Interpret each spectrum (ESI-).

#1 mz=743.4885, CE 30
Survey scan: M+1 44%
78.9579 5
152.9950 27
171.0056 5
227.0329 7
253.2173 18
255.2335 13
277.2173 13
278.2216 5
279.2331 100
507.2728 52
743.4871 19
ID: Level 3: PG 16:1_18:2 | C40H73O10P | [M-H]-. It comes off at 1.4 min.
Peak formulas, by exact mass: 743.4871 C40H72O10P- precursor; 227.0329 C13H7O4-; 171.0056 C3H8O6P-; 152.9950 C3H6O5P-; 78.9579 O3P-

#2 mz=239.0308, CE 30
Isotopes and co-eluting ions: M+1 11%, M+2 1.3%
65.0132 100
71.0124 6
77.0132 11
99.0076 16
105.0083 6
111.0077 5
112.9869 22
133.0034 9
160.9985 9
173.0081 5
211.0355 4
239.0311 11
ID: Ion C9H7N2O6-, likely [M-H]- of C9H8N2O6; structure open. It comes off at 1.5 min.
Peak formulas, by exact mass: 239.0311 C9H7N2O6- precursor; 173.0081 C6H5O6-; 112.9869 C4HO4-; 111.0077 C5H3O3-; 99.0076 C4H3O3-; 77.0132 C4HN2-; 71.0124 C3H3O2-; 65.0132 C3HN2-

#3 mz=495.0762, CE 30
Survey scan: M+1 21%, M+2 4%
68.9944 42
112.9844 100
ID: Ion C19H18F3O12-, likely [M+CF3COO]- of C17H18O10; structure open. This ion alone may not settle the call. It comes off at 1.3 min.
Peak formulas, by exact mass: 112.9844 C2F3O2-; 68.9944 CF3-

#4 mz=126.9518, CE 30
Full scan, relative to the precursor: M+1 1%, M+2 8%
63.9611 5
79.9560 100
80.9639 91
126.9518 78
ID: Ion CH3O3S2-, likely [M-H]- of CH4O3S2; structure open. It comes off at 1.3 min.
Chance of each structure for CH4O3S2 [M-H]-: sulfanylmethanesulfonic acid, O=S(=O)(O)CS: 0.38; sulfosulfanylmethane, CSS(=O)(=O)O: 0.37; not listed: 0.25
Peak formulas, by exact mass: 126.9518 CH3O3S2- precursor; 80.9639 HO3S-

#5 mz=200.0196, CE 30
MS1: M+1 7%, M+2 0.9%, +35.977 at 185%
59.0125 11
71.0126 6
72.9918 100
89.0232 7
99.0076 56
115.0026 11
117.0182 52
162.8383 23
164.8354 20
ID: Formula only (level 4): C7H7NO6, [M-H]-. It comes off at 1.2 min.
Peak formulas, by exact mass: 117.0182 C4H5O4-; 115.0026 C4H3O4-; 99.0076 C4H3O3-; 72.9918 C2HO3-; 71.0126 C3H3O2-; 59.0125 C2H3O2-

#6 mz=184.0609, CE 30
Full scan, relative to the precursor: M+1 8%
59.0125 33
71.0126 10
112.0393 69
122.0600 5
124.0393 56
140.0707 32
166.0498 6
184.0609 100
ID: The ion is C8H10NO4-. It comes off at 1.6 min.
Peak formulas, by exact mass: 184.0609 C8H10NO4- precursor; 166.0498 C8H8NO3-; 140.0707 C7H10NO2-; 124.0393 C6H6NO2-; 122.0600 C7H8NO-; 112.0393 C5H6NO2-; 71.0126 C3H3O2-; 59.0125 C2H3O2-

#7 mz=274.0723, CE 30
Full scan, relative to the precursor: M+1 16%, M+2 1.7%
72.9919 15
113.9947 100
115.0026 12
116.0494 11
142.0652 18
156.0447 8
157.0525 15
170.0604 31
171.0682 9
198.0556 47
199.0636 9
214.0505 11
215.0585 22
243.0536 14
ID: The ion is C14H12NO5-. It comes off at 1.4 min.
Peak formulas, by exact mass: 214.0505 C12H8NO3-; 198.0556 C12H8NO2-; 170.0604 C11H8NO-; 157.0525 C10H7NO-•; 156.0447 C10H6NO-; 142.0652 C10H8N-; 116.0494 C8H6N-; 115.0026 C4H3O4-; 113.9947 C4H2O4-•; 72.9919 C2HO3-

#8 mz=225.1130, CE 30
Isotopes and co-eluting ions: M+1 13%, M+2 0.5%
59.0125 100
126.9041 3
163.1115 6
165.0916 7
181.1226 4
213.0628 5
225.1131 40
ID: Ion C12H17O4-, likely [M-H]- of C12H18O4; structure open. It comes off at 1.3 min.
Chance of each structure for C12H18O4 [M-H]-: 12-hydroxyjasmonic acid, O=C(O)CC1CCC(=O)C1CC=CCCO: 0.42; 4'-hydroxyjasmonic acid, CC(O)C=CCC1C(=O)CCC1CC(=O)O: 0.06; not listed: 0.52
Peak formulas, by exact mass: 225.1131 C12H17O4- precursor; 165.0916 C10H13O2-; 163.1115 C11H15O-; 59.0125 C2H3O2-

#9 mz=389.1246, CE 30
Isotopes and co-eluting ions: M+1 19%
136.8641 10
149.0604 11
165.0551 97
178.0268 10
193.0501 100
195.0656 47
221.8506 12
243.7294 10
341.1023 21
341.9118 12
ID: The ion is C20H21O8-. It comes off at 1.4 min.
Peak formulas, by exact mass: 341.1023 C19H17O6-; 195.0656 C10H11O4-; 193.0501 C10H9O4-; 165.0551 C9H9O3-; 149.0604 C9H9O2-

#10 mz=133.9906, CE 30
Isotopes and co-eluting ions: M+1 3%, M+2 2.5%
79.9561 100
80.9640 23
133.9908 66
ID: Ion C3H4NO3S-, likely [M-H]- of C3H5NO3S; structure open. It comes off at 1.3 min.
Peak formulas, by exact mass: 133.9908 C3H4NO3S- precursor; 80.9640 HO3S-

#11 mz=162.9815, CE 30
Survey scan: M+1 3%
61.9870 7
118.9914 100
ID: C3HF5O2, seen as [M-H]-; assigned to PFPrA, O=C(O)C(F)(F)C(F)(F)F. It comes off at 1.1 min.
Chance of each structure for C3HF5O2 [M-H]-: PFPrA, O=C(O)C(F)(F)C(F)(F)F: 0.93; not listed: 0.07
Peak formulas, by exact mass: 118.9914 C2F5-

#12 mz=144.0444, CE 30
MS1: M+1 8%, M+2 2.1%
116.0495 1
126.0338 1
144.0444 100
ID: Ion C9H6NO-, likely [M-H]- of C9H7NO; structure open. It comes off at 1.0 min.
Chance of each structure for C9H7NO [M-H]-: Indole-3-carboxaldehyde, O=Cc1c[nH]c2ccccc12: 0.32; not listed: 0.68
Peak formulas, by exact mass: 144.0444 C9H6NO- precursor; 116.0495 C8H6N-

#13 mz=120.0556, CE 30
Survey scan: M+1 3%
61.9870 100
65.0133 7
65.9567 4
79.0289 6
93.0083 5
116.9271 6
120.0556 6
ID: Not annotated. It comes off at 1.0 min.

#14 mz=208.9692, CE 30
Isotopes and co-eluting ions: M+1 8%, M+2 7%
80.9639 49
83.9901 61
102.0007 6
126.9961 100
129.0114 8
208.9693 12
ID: The ion is C4H5N2O4S2-. It comes off at 1.2 min.
Peak formulas, by exact mass: 208.9693 C4H5N2O4S2- precursor; 129.0114 C4H5N2OS-; 126.9961 C4H3N2OS-; 102.0007 C3H4NOS-; 83.9901 C3H2NS-; 80.9639 HO3S-

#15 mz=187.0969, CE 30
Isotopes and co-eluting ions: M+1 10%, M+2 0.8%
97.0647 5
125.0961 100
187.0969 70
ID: Ion C9H15O4-, likely [M-H]- of C9H16O4; structure open. It comes off at 1.4 min.
Chance of each structure for C9H16O4 [M-H]-: Azelaic acid, O=C(O)CCCCCCCC(=O)O: 0.29; not listed: 0.71
Peak formulas, by exact mass: 187.0969 C9H15O4- precursor; 125.0961 C8H13O-; 97.0647 C6H9O-

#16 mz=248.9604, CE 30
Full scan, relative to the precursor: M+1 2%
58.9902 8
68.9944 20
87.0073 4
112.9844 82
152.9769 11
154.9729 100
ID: The ion is C4F6NaO4-. This ion alone may not settle the call. It comes off at 1.3 min.
Peak formulas, by exact mass: 154.9729 C2F4NaO2-; 112.9844 C2F3O2-; 68.9944 CF3-

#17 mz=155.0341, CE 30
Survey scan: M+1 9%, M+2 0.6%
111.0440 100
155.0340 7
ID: The ion is C7H7O4-. This ion alone may not settle the call. It comes off at 1.5 min.
Peak formulas, by exact mass: 155.0340 C7H7O4- precursor; 111.0440 C6H7O2-

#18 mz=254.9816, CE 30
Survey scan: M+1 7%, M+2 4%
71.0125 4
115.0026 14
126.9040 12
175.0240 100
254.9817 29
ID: Ion C6H7O9S-, likely [M-H]- of C6H8O9S; structure open. It comes off at 1.2 min.
Chance of each structure for C6H8O9S [M-H]-: ascorbic acid 2-sulfate, O=C1OC(C(O)CO)C(O)=C1OS(=O)(=O)O: 0.26; Ascorbic acid 3-sulfate, O=C1OC(C(O)CO)C(OS(=O)(=O)O)=C1O: 0.08; not listed: 0.66
Peak formulas, by exact mass: 254.9817 C6H7O9S- precursor; 175.0240 C6H7O6-; 115.0026 C4H3O4-

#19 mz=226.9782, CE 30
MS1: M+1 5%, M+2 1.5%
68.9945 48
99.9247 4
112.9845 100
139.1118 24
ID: The ion is C4HF6O4-. It comes off at 1.3 min.
Peak formulas, by exact mass: 112.9845 C2F3O2-; 68.9945 CF3-

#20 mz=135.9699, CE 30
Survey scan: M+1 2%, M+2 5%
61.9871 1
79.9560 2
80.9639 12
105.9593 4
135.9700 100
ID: Ion C2H2NO4S-, likely [M-H]- of C2H3NO4S; structure open. It comes off at 1.0 min.
Chance of each structure for C2H3NO4S [M-H]-: isocyanatomethanesulfonic acid, O=C=NCS(=O)(=O)O: 0.19; O=C1COS(=O)(=O)N1 (in silico): 0.05; not listed: 0.76
Peak formulas, by exact mass: 135.9700 C2H2NO4S- precursor; 105.9593 CNO3S-; 80.9639 HO3S-

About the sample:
Source: Arabidopsis thaliana
MS platform: Thermo Q Exactive HF hybrid Orbitrap
Sample: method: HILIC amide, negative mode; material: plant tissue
Project: Arabidopsis Nit1 knockout metabolomics
